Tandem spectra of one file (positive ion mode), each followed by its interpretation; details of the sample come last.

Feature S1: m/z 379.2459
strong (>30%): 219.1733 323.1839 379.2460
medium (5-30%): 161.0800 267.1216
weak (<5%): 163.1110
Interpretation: Tentative composition C22H35O5+. RT 17.1 min.
Assigned peaks: 161.0800: C7H13O4+; 163.1110: C11H15O+; 219.1733: C15H23O+; 267.1216: C14H19O5+; 323.1839: C18H27O5+; 379.2460: C22H35O5+ (precursor)

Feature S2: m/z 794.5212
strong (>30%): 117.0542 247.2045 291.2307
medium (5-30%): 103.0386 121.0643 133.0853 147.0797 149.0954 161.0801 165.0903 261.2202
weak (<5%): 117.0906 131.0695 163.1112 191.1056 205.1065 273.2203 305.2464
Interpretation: Ion C40H76NO14+, likely [M+NH4]+ of C40H72O14; structure open. RT 16.1 min.
Assigned peaks: 103.0386: C4H7O3+; 117.0542: C5H9O3+; 121.0643: C8H9O+; 133.0853: C6H13O3+; 147.0797: C10H11O+; 149.0954: C10H13O+; 161.0801: C7H13O4+; 163.1112: C11H15O+; 165.0903: C10H13O2+; 247.2045: C17H27O+; 261.2202: C18H29O+; 291.2307: C19H31O2+; 305.2464: C20H33O2+
Structure candidates for C40H72O14 [M+NH4]+, most likely first: CCCCCCCCCc1ccc(OCCOCCOCCOCCOCCOCCOCCOCCOCCOCCOCCOCC(=O)OC)cc1 48%; CCCCCCCCCc1ccc(OCCOCCOCCOCCOCCOCCOCCOCCOCCOCCOCCOCCC(=O)O)cc1 14%; not listed 38%

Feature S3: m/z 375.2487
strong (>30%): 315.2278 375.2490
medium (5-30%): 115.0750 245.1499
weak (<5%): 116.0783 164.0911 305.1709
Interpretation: Ion C21H36NaO4+, likely [M+Na]+ of C21H36O4; structure open. Class: Phenol ethers. Another ion of the same compound would help confirm this. RT 16.8 min.
Assigned peaks: 115.0750: C6H11O2+; 245.1499: C14H22NaO2+; 305.1709: C16H26NaO4+; 315.2278: C19H32NaO2+; 375.2490: C21H36NaO4+ (precursor)

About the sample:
Organism or sample type: Homo sapiens
Acquired on: LTQ Orbitrap Velos
Preparation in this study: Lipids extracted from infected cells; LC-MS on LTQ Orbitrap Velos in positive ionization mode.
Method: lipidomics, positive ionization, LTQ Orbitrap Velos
Treatment: icSARS-CoV infection
Time: 0 h post-infection
Material: cells
Dose: MOI 5
Strain: 2B4
Data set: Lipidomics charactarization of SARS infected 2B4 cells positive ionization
